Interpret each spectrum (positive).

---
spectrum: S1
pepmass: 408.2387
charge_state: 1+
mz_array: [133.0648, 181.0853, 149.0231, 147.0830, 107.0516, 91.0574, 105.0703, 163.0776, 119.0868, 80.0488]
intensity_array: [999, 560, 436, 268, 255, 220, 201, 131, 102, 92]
Likely formula C22H30O6 ([M+NH4]+, ion C22H34NO6+). tR 9.7 min.
Peak assignments: 105.0703 = C8H9+; 119.0868 = C9H11+; 133.0648 = C9H9O+; 149.0231 = C8H5O3+; 181.0853 = C10H13O3+

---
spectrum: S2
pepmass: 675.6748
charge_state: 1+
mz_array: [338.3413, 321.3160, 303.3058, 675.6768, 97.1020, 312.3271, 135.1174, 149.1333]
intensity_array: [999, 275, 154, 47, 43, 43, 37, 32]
The ion is C44H87N2O2+. tR 9.8 min.
Peak assignments: 97.1020 = C7H13+; 303.3058 = C22H39+; 312.3271 = C20H42NO+; 321.3160 = C22H41O+; 338.3413 = C22H44NO+; 675.6768 = precursor

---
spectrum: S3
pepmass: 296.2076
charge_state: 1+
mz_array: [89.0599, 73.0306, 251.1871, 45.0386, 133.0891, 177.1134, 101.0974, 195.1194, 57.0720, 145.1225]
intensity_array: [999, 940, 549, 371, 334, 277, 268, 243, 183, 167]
The ion is C13H30NO6+. tR 9.9 min.
Peak assignments: 89.0599 = C4H9O2+; 101.0974 = C6H13O+; 145.1225 = C8H17O2+; 177.1134 = C8H17O4+; 251.1871 = C12H27O5+

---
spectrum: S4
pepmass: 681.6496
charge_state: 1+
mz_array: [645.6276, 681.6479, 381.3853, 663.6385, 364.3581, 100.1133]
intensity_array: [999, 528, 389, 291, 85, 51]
The ion is C42H85N2O4+. tR 9.9 min.
Peak assignments: 100.1133 = C6H14N+; 364.3581 = C24H46NO+; 381.3853 = C24H49N2O+; 645.6276 = C42H81N2O2+; 663.6385 = C42H83N2O3+; 681.6479 = precursor

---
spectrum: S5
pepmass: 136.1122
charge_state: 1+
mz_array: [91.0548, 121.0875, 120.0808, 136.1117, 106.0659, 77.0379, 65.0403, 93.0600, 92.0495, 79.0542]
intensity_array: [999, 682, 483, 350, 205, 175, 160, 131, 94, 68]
The ion is C9H14N+. tR 10.0 min.
Peak assignments: 77.0379 = C6H5+; 79.0542 = C6H7+; 91.0548 = C7H7+; 92.0495 = C6H6N+; 106.0659 = C7H8N+; 120.0808 = C8H10N+; 136.1117 = precursor

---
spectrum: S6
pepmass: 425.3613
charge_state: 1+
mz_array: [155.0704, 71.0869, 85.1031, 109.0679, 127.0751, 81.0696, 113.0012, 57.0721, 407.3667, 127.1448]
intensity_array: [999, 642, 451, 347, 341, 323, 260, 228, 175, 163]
Putatively DINCH (C26H48O4, [M+H]+): CC(C)CCCCCCOC(=O)C1CCCCC1C(=O)OCCCCCCC(C)C. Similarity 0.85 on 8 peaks. tR 10.0 min.
Peak assignments: 71.0869 = C5H11+ (*CCC(C)C); 81.0696 = C6H9+; 127.0751 = C7H11O2+; 155.0704 = C8H11O3+

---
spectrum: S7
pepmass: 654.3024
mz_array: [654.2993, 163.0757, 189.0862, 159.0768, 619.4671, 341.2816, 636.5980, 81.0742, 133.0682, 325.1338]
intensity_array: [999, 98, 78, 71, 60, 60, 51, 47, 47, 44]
No annotation. tR 10.0 min.

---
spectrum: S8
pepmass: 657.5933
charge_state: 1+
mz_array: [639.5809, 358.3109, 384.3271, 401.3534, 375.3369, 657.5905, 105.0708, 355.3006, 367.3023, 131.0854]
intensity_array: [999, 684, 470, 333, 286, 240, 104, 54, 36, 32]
Ion formula probably C42H77N2O3+. Class: Fatty Acyls. tR 10.1 min.
Peak assignments: 105.0708 = C8H9+; 355.3006 = C25H39O+; 358.3109 = C24H40NO+; 375.3369 = C24H43N2O+; 384.3271 = C26H42NO+; 401.3534 = C26H45N2O+; 639.5809 = C42H75N2O2+; 657.5905 = precursor

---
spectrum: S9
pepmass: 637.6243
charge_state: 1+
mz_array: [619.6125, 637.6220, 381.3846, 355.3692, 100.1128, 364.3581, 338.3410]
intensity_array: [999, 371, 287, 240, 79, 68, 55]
The ion is C40H81N2O3+. tR 10.1 min.
Peak assignments: 100.1128 = C6H14N+; 338.3410 = C22H44NO+; 355.3692 = C22H47N2O+; 364.3581 = C24H46NO+; 381.3846 = C24H49N2O+; 619.6125 = C40H79N2O2+; 637.6220 = precursor

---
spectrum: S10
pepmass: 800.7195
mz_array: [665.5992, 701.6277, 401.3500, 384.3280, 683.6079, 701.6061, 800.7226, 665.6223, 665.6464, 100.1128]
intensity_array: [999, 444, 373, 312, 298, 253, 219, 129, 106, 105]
Not annotated. tR 10.3 min.

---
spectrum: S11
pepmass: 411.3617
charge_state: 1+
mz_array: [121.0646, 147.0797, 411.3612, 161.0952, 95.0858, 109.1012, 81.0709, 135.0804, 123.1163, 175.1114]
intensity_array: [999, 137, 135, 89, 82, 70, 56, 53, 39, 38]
The ion is C29H47O+. tR 10.4 min.
Ranked candidates for C29H46O [M+H]+: stigmast-1,4-dien-3-one, CCC(CCC(C)C1CCC2C3CCC4=CC(=O)C=CC4(C)C3CCC12C)C(C)C: 0.40; 5DFB5B8A-B23B-476A-A16D-E3081D5A7195, CCC(CCC(C)C1CCC2C3CCC4=CC=CC(=O)C4(C)C3CCC12C)C(C)C: 0.04; none of these: 0.56
Peak assignments: 81.0709 = C6H9+; 95.0858 = C7H11+; 109.1012 = C8H13+; 121.0646 = C8H9O+; 135.0804 = C9H11O+; 147.0797 = C10H11O+; 161.0952 = C11H13O+; 411.3612 = precursor

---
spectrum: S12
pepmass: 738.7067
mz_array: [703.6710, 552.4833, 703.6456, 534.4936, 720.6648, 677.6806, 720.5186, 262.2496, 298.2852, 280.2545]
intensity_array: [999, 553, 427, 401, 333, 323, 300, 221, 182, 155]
Unassigned. tR 10.4 min.

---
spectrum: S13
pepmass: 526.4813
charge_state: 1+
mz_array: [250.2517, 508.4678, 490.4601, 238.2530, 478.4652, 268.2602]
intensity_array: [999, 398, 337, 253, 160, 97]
The ion is C32H64NO4+. tR 10.4 min.
Peak assignments: 238.2530 = C16H32N+; 250.2517 = C17H32N+; 478.4652 = C31H60NO2+; 490.4601 = C32H60NO2+

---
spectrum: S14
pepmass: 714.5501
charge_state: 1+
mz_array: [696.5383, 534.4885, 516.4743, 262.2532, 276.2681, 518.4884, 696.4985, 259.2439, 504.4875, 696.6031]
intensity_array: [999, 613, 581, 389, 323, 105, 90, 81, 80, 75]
Likely formula C40H75NO9 ([M+H]+, ion C40H76NO9+). Class: Sphingolipids. tR 10.5 min.
Peak assignments: 259.2439 = C19H31+; 262.2532 = C18H32N+; 276.2681 = C19H34N+; 534.4885 = C34H64NO3+; 696.5383 = C40H74NO8+

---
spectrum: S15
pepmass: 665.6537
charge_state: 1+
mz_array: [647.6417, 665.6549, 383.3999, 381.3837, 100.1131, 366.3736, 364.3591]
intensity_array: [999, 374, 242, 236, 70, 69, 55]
The ion is C42H85N2O3+. Class: Fatty Acyls. tR 10.6 min.
Peak assignments: 100.1131 = C6H14N+; 364.3591 = C24H46NO+; 366.3736 = C24H48NO+; 381.3837 = C24H49N2O+; 383.3999 = C24H51N2O+; 647.6417 = C42H83N2O2+; 665.6549 = precursor

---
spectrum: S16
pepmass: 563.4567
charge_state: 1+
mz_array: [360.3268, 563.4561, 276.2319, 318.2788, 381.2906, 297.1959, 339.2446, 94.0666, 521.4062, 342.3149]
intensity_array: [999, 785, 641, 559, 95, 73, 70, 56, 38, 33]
Likely formula C37H58N2O2 ([M+H]+, ion C37H59N2O2+). Class: Benzene and substituted derivatives. tR 10.6 min.
Ranked candidates for C37H58N2O2 [M+H]+: CCCCCCCCCCCC(=O)N(C(=O)Nc1c(C(C)C)cccc1C(C)C)c1c(C(C)C)cccc1C(C)C (in silico): 0.15; none of these: 0.85
Peak assignments: 94.0666 = C6H8N+; 276.2319 = C18H30NO+; 297.1959 = C19H25N2O+; 318.2788 = C21H36NO+; 339.2446 = C22H31N2O+; 360.3268 = C24H42NO+; 381.2906 = C25H37N2O+; 563.4561 = precursor

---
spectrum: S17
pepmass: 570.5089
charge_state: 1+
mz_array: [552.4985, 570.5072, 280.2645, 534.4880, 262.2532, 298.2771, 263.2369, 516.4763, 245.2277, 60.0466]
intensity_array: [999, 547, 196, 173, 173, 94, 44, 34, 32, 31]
Likely formula C34H67NO5 ([M+H]+, ion C34H68NO5+). Class: Sphingolipids. tR 10.6 min.
Peak assignments: 262.2532 = C18H32N+; 263.2369 = C18H31O+; 280.2645 = C18H34NO+; 298.2771 = C18H36NO2+; 534.4880 = C34H64NO3+; 552.4985 = C34H66NO4+; 570.5072 = precursor

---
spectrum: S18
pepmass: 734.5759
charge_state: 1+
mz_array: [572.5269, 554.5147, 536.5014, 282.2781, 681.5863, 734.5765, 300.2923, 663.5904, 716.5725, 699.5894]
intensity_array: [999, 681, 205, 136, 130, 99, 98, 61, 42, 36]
Likely formula C40H79NO10 ([M+H]+, ion C40H80NO10+). Class: Sphingolipids. tR 10.7 min.
Peak assignments: 282.2781 = C18H36NO+; 300.2923 = C18H38NO2+; 536.5014 = C34H66NO3+; 554.5147 = C34H68NO4+; 572.5269 = C34H70NO5+; 716.5725 = C40H78NO9+; 734.5765 = precursor

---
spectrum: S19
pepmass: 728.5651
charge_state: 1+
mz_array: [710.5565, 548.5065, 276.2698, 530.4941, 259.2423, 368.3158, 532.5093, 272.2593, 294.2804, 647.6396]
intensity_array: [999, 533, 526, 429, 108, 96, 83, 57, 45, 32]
Likely formula C41H77NO9 ([M+H]+, ion C41H78NO9+). Class: Sphingolipids. tR 10.7 min.
Peak assignments: 259.2423 = C19H31+; 272.2593 = C16H34NO2+; 276.2698 = C19H34N+; 294.2804 = C19H36NO+; 368.3158 = C22H42NO3+; 530.4941 = C35H64NO2+; 532.5093 = C35H66NO2+; 548.5065 = C35H66NO3+; 710.5565 = C41H76NO8+

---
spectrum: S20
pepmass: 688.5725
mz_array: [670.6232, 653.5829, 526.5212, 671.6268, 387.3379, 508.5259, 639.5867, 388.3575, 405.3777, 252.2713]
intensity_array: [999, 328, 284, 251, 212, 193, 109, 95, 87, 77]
No annotation. tR 10.8 min.

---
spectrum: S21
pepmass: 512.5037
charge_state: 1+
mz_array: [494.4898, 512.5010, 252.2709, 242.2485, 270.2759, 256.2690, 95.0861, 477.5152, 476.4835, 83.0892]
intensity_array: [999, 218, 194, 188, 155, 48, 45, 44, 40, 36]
Likely formula C32H65NO3 ([M+H]+, ion C32H66NO3+). Class: Sphingolipids. tR 10.8 min.
Peak assignments: 95.0861 = C7H11+; 242.2485 = C15H32NO+; 252.2709 = C17H34N+; 494.4898 = C32H64NO2+; 512.5010 = precursor

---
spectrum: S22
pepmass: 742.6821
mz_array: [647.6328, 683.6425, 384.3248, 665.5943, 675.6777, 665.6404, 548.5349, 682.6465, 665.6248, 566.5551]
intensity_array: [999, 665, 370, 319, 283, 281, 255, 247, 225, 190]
Not annotated. tR 10.8 min.

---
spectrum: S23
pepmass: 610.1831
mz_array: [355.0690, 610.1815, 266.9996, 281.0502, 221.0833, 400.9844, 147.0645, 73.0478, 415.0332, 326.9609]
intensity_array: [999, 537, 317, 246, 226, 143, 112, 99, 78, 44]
No annotation. tR 10.8 min.

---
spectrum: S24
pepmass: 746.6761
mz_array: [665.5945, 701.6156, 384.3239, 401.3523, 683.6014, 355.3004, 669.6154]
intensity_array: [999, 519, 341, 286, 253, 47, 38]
No confident match or formula. tR 11.0 min.

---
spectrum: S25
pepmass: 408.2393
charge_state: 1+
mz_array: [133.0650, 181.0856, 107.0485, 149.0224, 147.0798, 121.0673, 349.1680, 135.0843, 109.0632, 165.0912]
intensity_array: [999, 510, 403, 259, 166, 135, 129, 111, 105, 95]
Likely formula C22H30O6 ([M+NH4]+, ion C22H34NO6+). tR 11.0 min.
Peak assignments: 107.0485 = C7H7O+; 133.0650 = C9H9O+; 147.0798 = C10H11O+; 149.0224 = C8H5O3+; 165.0912 = C10H13O2+; 181.0856 = C10H13O3+; 349.1680 = C19H25O6+

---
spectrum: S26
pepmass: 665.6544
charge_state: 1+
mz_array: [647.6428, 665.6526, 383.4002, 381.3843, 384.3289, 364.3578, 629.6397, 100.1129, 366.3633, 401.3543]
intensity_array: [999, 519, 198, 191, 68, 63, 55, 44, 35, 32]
The ion is C42H85N2O3+. Class: Fatty Acyls. tR 11.1 min.
Peak assignments: 100.1129 = C6H14N+; 364.3578 = C24H46NO+; 381.3843 = C24H49N2O+; 383.4002 = C24H51N2O+; 629.6397 = C42H81N2O+; 647.6428 = C42H83N2O2+; 665.6526 = precursor

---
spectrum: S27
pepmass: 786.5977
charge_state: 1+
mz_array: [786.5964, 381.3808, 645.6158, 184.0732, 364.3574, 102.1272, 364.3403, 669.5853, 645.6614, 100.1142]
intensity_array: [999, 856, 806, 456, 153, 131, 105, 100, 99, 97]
Level 3: PC 36:2 | C44H84NO8P | [M+H]+. tR 11.2 min.
Peak assignments: 102.1272 = C6H16N+; 184.0732 = C5H15NO4P+; 364.3574 = C24H46NO+; 786.5964 = precursor

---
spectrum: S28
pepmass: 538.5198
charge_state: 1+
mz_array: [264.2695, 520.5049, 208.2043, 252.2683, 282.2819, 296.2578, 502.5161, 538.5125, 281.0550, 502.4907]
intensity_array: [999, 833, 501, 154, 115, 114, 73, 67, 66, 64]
Fragments are those of a ceramide. Mass fits Cer 34:1;O2, C34H67NO3, as [M+H]+. tR 11.3 min.
Peak assignments: 252.2683 = C17H34N+; 264.2695 = C18H34N+; 282.2819 = C18H36NO+; 296.2578 = C18H34NO2+

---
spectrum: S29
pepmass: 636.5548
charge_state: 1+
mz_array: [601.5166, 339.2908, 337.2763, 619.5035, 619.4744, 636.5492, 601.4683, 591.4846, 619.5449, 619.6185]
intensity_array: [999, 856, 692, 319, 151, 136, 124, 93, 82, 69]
DG 18:1_18:2, C39H70O5, [M+NH4]+; diacylglycerol by its class-specific fragments. tR 11.5 min.
Peak assignments: 337.2763 = C21H37O3+; 339.2908 = C21H39O3+; 601.5166 = C39H69O4+

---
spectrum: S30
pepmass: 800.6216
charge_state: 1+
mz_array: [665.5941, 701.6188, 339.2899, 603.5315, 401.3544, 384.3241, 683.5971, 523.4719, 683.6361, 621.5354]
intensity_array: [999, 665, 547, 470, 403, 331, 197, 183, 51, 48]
Level 4: C45H86NO10+. tR 11.5 min.
Peak assignments: 339.2899 = C21H39O3+; 523.4719 = C33H63O4+; 603.5315 = C39H71O4+; 621.5354 = C35H73O8+

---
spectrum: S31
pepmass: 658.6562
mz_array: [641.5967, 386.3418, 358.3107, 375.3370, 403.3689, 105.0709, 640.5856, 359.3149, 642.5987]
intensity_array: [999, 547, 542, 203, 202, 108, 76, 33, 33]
No confident match or formula. tR 11.8 min.

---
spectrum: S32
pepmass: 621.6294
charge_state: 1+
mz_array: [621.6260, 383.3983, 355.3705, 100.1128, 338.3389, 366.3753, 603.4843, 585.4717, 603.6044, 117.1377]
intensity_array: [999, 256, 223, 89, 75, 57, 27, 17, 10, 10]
Likely formula C40H80N2O2 ([M+H]+, ion C40H81N2O2+). Class: Fatty Acyls. tR 11.8 min.
Ranked candidates for C40H80N2O2 [M+H]+: CCCCCCCCCCCCCCCCCC(=O)NCCCCCCNC(=O)CCCCCCCCCCCCCCC (in silico): 0.19; N-[(5R)-5-(hexadecanoylamino)hexyl]octadecanamide, CCCCCCCCCCCCCCCCCC(=O)NCCCCC(C)NC(=O)CCCCCCCCCCCCCCC: 0.07; N-[(2R)-6-(hexadecanoylamino)hexan-2-yl]octadecanamide, CCCCCCCCCCCCCCCCCC(=O)NC(C)CCCCNC(=O)CCCCCCCCCCCCCCC: 0.04; none of these: 0.70
Peak assignments: 100.1128 = C6H14N+; 355.3705 = C22H47N2O+; 366.3753 = C24H48NO+; 383.3983 = C24H51N2O+; 621.6260 = precursor

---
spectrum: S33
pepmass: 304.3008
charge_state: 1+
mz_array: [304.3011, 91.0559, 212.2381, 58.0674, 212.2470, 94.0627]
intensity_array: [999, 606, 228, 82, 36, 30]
Benzododecinium, CCCCCCCCCCCC[N+](C)(C)Cc1ccccc1 or a close isomer (C21H38N, [M]+). tR 11.9 min.
Ranked candidates for C21H38N [M]+: Benzododecinium, CCCCCCCCCCCC[N+](C)(C)Cc1ccccc1: 0.48; none of these: 0.52
Peak assignments: 91.0559 = C7H7+; 212.2381 = C14H30N+; 304.3011 = precursor

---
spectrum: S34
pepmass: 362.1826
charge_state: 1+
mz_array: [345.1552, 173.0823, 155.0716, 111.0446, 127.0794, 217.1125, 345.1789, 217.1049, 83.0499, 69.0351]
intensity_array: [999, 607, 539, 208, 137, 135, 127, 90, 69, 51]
The ion is C16H28NO8+. tR 11.9 min.
Peak assignments: 69.0351 = C4H5O+; 83.0499 = C5H7O+; 111.0446 = C6H7O2+; 155.0716 = C8H11O3+; 173.0823 = C8H13O4+; 345.1552 = C16H25O8+

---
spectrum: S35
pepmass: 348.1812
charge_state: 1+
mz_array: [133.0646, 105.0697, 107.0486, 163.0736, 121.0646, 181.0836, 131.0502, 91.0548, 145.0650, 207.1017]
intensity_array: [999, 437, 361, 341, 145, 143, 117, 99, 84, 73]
The ion is C19H26NO5+. tR 11.9 min.
Peak assignments: 91.0548 = C7H7+; 105.0697 = C8H9+; 107.0486 = C7H7O+; 121.0646 = C8H9O+; 131.0502 = C9H7O+; 133.0646 = C9H9O+; 145.0650 = C10H9O+; 207.1017 = C12H15O3+

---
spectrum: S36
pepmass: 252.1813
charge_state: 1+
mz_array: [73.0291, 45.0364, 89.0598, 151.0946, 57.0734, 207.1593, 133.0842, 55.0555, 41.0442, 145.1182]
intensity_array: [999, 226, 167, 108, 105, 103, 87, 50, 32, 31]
The ion is C11H26NO5+. This ion alone may not settle the call. tR 11.9 min.
Peak assignments: 55.0555 = C4H7+; 73.0291 = C3H5O2+; 89.0598 = C4H9O2+; 207.1593 = C10H23O4+

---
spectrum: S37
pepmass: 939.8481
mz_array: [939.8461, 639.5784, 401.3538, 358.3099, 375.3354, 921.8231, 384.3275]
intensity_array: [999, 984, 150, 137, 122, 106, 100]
No annotation. tR 12.1 min.

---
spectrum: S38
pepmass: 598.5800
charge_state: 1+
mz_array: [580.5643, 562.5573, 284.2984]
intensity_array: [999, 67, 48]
Likely formula C37H75NO4 ([M+H]+, ion C37H76NO4+). Class: Sphingolipids. tR 12.1 min.
Peak assignments: 562.5573 = C37H72NO2+; 580.5643 = C37H74NO3+

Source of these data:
Source given for the study: unidentified soil organisms
Acquired on: TripleTOF 5600
Run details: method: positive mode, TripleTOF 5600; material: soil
Dataset: Nitrogen deposition soil samples
Keywords: untargeted soil metabolomics
